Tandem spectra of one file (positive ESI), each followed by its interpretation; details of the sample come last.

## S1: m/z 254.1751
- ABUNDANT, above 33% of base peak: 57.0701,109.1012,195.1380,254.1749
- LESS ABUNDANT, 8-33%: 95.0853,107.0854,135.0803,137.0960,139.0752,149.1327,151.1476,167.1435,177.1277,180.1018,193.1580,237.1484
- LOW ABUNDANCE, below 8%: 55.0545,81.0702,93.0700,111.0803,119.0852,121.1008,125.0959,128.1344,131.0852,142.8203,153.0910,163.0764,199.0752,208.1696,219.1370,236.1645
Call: The ion is C14H24NO3+. (p = 0.96). It comes off at 5.4 min.
Annotated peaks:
254.1749 precursor
237.1484 C14H21O3+
236.1645 C14H22NO2+
208.1696 C13H22NO+
195.1380 C12H19O2+
193.1580 C13H21O+
180.1018 C10H14NO2+
177.1277 C12H17O+
167.1435 C11H19O+
151.1476 C11H19+
149.1327 C11H17+
139.0752 C8H11O2+
137.0960 C9H13O+
135.0803 C9H11O+
125.0959 C8H13O+
121.1008 C9H13+
119.0852 C9H11+
111.0803 C7H11O+
109.1012 C8H13+
107.0854 C8H11+
95.0853 C7H11+
93.0700 C7H9+
81.0702 C6H9+
57.0701 C4H9+
55.0545 C4H7+

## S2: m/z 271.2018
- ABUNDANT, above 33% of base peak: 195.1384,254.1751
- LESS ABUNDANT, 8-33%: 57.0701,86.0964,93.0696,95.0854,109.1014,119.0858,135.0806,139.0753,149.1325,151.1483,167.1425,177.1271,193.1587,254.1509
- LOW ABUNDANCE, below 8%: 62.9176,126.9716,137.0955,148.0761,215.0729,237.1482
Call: Likely formula C14H23NO3 ([M+NH4]+, ion C14H27N2O3+). (p = 0.72). It comes off at 5.4 min.
Annotated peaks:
254.1751 C14H24NO3+
195.1384 C12H19O2+
193.1587 C13H21O+
177.1271 C12H17O+
167.1425 C11H19O+
151.1483 C11H19+
149.1325 C11H17+
148.0761 C9H10NO+
139.0753 C8H11O2+
137.0955 C9H13O+
135.0806 C9H11O+
119.0858 C9H11+
109.1014 C8H13+
95.0854 C7H11+
93.0696 C7H9+
86.0964 C5H12N+
57.0701 C4H9+

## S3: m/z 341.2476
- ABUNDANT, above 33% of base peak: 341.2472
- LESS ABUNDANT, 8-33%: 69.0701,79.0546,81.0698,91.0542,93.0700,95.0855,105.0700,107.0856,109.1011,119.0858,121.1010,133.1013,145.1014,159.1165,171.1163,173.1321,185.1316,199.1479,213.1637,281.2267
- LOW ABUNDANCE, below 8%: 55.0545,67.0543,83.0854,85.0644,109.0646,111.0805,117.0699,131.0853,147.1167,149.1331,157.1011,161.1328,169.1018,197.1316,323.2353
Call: The ion is C23H33O2+. Class: Steroids and steroid derivatives. (p = 1.00). It comes off at 5.7 min.
Annotated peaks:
341.2472 precursor
323.2353 C23H31O+
281.2267 C21H29+
213.1637 C16H21+
199.1479 C15H19+
197.1316 C15H17+
185.1316 C14H17+
173.1321 C13H17+
171.1163 C13H15+
169.1018 C13H13+
161.1328 C12H17+
159.1165 C12H15+
157.1011 C12H13+
149.1331 C11H17+
147.1167 C11H15+
145.1014 C11H13+
133.1013 C10H13+
131.0853 C10H11+
121.1010 C9H13+
119.0858 C9H11+
117.0699 C9H9+
111.0805 C7H11O+
109.1011 C8H13+
109.0646 C7H9O+
107.0856 C8H11+
105.0700 C8H9+
95.0855 C7H11+
93.0700 C7H9+
91.0542 C7H7+
85.0644 C5H9O+
83.0854 C6H11+
81.0698 C6H9+
79.0546 C6H7+
69.0701 C5H9+
67.0543 C5H7+
55.0545 C4H7+

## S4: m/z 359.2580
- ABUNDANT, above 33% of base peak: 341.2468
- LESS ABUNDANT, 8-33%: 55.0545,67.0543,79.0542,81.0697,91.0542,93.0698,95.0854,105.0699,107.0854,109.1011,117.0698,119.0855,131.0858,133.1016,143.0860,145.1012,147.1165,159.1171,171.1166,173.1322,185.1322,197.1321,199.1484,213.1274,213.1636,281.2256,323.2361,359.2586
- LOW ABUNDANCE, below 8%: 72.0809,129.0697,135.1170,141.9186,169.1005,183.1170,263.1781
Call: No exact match. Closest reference: 9-acetyl-17-hydroxy-10,14-dimethyl-20-oxahexacyclo[11.9.0.0<2,10>.0<4,9>.0<14, 19>.0<19,21>]docosane, CC(=O)C12CCCCC1CC1C3CC4OC45CC(O)CCC5(C)C3CCC12C ([M+H]+ 387.2894), shifted by -28.0313 (-C2H4). Ion C23H35O3+, neutral C23H34O3. The formula is firmer than the structure. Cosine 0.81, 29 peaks. It comes off at 5.7 min.
Annotated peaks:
359.2586 precursor
341.2468 C23H33O2+
323.2361 C23H31O+
281.2256 C21H29+
213.1636 C16H21+
199.1484 C15H19+
197.1321 C15H17+
185.1322 C14H17+
183.1170 C14H15+
173.1322 C13H17+
171.1166 C13H15+
169.1005 C13H13+
159.1171 C12H15+
147.1165 C11H15+
145.1012 C11H13+
143.0860 C11H11+
135.1170 C10H15+
133.1016 C10H13+
131.0858 C10H11+
129.0697 C10H9+
119.0855 C9H11+
117.0698 C9H9+
109.1011 C8H13+
107.0854 C8H11+
105.0699 C8H9+
95.0854 C7H11+
93.0698 C7H9+
91.0542 C7H7+
81.0697 C6H9+
79.0542 C6H7+
67.0543 C5H7+

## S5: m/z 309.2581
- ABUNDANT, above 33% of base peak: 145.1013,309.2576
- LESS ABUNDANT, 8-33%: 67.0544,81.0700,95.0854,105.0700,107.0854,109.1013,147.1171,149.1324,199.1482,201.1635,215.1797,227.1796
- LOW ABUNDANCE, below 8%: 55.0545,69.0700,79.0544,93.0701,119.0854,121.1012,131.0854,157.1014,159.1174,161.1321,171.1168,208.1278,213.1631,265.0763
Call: The ion is C23H33+. Possibly formed in the source. (p = 0.95). It comes off at 6.4 min.
Annotated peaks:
309.2576 precursor
227.1796 C17H23+
215.1797 C16H23+
213.1631 C16H21+
201.1635 C15H21+
199.1482 C15H19+
171.1168 C13H15+
161.1321 C12H17+
159.1174 C12H15+
157.1014 C12H13+
149.1324 C11H17+
147.1171 C11H15+
145.1013 C11H13+
131.0854 C10H11+
121.1012 C9H13+
119.0854 C9H11+
109.1013 C8H13+
107.0854 C8H11+
105.0700 C8H9+
95.0854 C7H11+
93.0701 C7H9+
81.0700 C6H9+
79.0544 C6H7+
69.0700 C5H9+
67.0544 C5H7+
55.0545 C4H7+

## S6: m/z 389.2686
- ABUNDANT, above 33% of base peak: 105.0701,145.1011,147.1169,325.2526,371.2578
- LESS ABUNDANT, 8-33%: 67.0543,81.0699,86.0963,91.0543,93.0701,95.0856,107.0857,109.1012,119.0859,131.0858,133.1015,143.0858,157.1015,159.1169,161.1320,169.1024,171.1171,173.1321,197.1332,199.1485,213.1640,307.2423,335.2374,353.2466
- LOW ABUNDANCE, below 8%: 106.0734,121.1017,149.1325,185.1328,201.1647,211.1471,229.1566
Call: Level 4: C24H37O4+. It comes off at 6.4 min.
Annotated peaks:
371.2578 C24H35O3+
353.2466 C24H33O2+
335.2374 C24H31O+
325.2526 C23H33O+
307.2423 C23H31+
213.1640 C16H21+
211.1471 C16H19+
201.1647 C15H21+
199.1485 C15H19+
197.1332 C15H17+
185.1328 C14H17+
173.1321 C13H17+
171.1171 C13H15+
161.1320 C12H17+
159.1169 C12H15+
157.1015 C12H13+
149.1325 C11H17+
147.1169 C11H15+
145.1011 C11H13+
143.0858 C11H11+
133.1015 C10H13+
131.0858 C10H11+
121.1017 C9H13+
119.0859 C9H11+
109.1012 C8H13+
107.0857 C8H11+
105.0701 C8H9+
95.0856 C7H11+
93.0701 C7H9+
91.0543 C7H7+
81.0699 C6H9+
67.0543 C5H7+

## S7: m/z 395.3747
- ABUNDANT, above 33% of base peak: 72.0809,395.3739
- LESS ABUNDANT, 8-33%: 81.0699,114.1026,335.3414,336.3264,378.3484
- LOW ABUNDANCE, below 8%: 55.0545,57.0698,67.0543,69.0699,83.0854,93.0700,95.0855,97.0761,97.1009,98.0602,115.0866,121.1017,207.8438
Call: Likely formula C23H46N4O ([M+H]+, ion C23H47N4O+). (p = 0.98). It comes off at 6.9 min.
Annotated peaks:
395.3739 precursor
378.3484 C23H44N3O+
336.3264 C22H42NO+
335.3414 C22H43N2+
121.1017 C9H13+
115.0866 C5H11N2O+
114.1026 C5H12N3+
98.0602 C5H8NO+
97.1009 C7H13+
97.0761 C5H9N2+
95.0855 C7H11+
93.0700 C7H9+
83.0854 C6H11+
81.0699 C6H9+
72.0809 C4H10N+
69.0699 C5H9+
67.0543 C5H7+
57.0698 C4H9+
55.0545 C4H7+

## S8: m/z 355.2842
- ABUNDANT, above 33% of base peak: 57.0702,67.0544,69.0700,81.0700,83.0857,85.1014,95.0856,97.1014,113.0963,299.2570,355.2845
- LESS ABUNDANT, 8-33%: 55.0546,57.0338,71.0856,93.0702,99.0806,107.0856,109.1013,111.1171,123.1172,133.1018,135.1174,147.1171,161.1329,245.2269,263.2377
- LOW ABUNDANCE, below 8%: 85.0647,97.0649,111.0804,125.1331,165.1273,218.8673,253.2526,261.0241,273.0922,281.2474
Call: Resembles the [M+H-H2O]+ spectrum of MG 18:1 (m/z 339.2894); the precursor differs by +O. Ion formula C21H39O4+. Reads as an extra oxygen (hydroxylated or oxidized form). The link is tentative. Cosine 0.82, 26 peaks. It comes off at 7.5 min.
Annotated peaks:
355.2845 precursor
281.2474 C18H33O2+
263.2377 C18H31O+
165.1273 C11H17O+
135.1174 C10H15+
133.1018 C10H13+
123.1172 C9H15+
113.0963 C7H13O+
111.1171 C8H15+
111.0804 C7H11O+
109.1013 C8H13+
107.0856 C8H11+
99.0806 C6H11O+
97.1014 C7H13+
97.0649 C6H9O+
95.0856 C7H11+
93.0702 C7H9+
85.1014 C6H13+
85.0647 C5H9O+
83.0857 C6H11+
81.0700 C6H9+
71.0856 C5H11+
69.0700 C5H9+
67.0544 C5H7+
57.0702 C4H9+
57.0338 C3H5O+
55.0546 C4H7+

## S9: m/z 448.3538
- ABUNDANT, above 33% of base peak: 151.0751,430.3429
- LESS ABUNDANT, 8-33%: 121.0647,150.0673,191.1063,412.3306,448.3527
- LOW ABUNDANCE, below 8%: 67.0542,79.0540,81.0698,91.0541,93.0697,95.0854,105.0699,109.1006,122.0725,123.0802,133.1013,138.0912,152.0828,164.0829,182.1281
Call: Best formula C26H45N3O3 as [M+H]+; not identified further. It comes off at 8.2 min.
Annotated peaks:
448.3527 precursor
430.3429 C26H44N3O2+
412.3306 C26H42N3O+
191.1063 C12H15O2+
151.0751 C9H11O2+
150.0673 C9H10O2+•
123.0802 C8H11O+
121.0647 C8H9O+
109.1006 C8H13+
105.0699 C8H9+
95.0854 C7H11+
93.0697 C7H9+
91.0541 C7H7+
81.0698 C6H9+
79.0540 C6H7+
67.0542 C5H7+

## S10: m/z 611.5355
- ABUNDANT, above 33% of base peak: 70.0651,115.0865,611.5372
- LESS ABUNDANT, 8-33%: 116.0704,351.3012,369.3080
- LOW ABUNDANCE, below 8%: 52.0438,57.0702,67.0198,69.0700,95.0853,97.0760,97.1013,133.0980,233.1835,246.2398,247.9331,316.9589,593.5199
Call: Likely formula C36H70N2O5 ([M+H]+, ion C36H71N2O5+). Class: Carboxylic acids and derivatives. (p = 0.95). It comes off at 8.3 min.
Ranked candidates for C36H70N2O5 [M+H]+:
8% CCCCCCCCCCCCCC(CC(=O)NC(CCCN)C(=O)O)OC(=O)CCCCCCCCCCCC(C)C (in silico)
3% CC(C)CCCCCCCCCCCC(=O)OC(CCCCCCCCCCC(C)C)CC(=O)NC(CCCN)C(=O)O (in silico)
89% other
Annotated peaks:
611.5372 precursor
351.3012 C21H39N2O2+
133.0980 C5H13N2O2+
116.0704 C5H10NO2+
115.0865 C5H11N2O+
97.1013 C7H13+
97.0760 C5H9N2+
95.0853 C7H11+
70.0651 C4H8N+
69.0700 C5H9+
57.0702 C4H9+

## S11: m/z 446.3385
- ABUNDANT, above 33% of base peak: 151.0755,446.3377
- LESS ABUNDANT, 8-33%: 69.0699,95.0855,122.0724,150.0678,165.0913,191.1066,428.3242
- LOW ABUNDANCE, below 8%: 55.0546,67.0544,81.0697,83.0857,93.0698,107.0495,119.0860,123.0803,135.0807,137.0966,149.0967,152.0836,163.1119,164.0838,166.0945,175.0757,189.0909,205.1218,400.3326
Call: Best formula C26H43N3O3 as [M+H]+; not identified further. It comes off at 8.7 min.
Annotated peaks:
446.3377 precursor
400.3326 C25H42N3O+
191.1066 C12H15O2+
189.0909 C12H13O2+
175.0757 C11H11O2+
165.0913 C10H13O2+
151.0755 C9H11O2+
150.0678 C9H10O2+•
137.0966 C9H13O+
135.0807 C9H11O+
123.0803 C8H11O+
119.0860 C9H11+
107.0495 C7H7O+
95.0855 C7H11+
93.0698 C7H9+
83.0857 C6H11+
81.0697 C6H9+
69.0699 C5H9+
67.0544 C5H7+
55.0546 C4H7+

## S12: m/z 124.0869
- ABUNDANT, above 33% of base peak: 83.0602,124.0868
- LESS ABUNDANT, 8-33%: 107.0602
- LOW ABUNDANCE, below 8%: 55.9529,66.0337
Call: The ion is C6H10N3+. (p = 1.00). It comes off at 9.4 min.
Annotated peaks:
124.0868 precursor
107.0602 C6H7N2+
83.0602 C4H7N2+
66.0337 C4H4N+

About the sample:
Source: Mus musculus
Instrument: Q Exactive
Strain: C57BL/6J
Method: Q Exactive
Material: feces
Project: Hyperglycemic Gut Antibiotic Resilience
MassIVE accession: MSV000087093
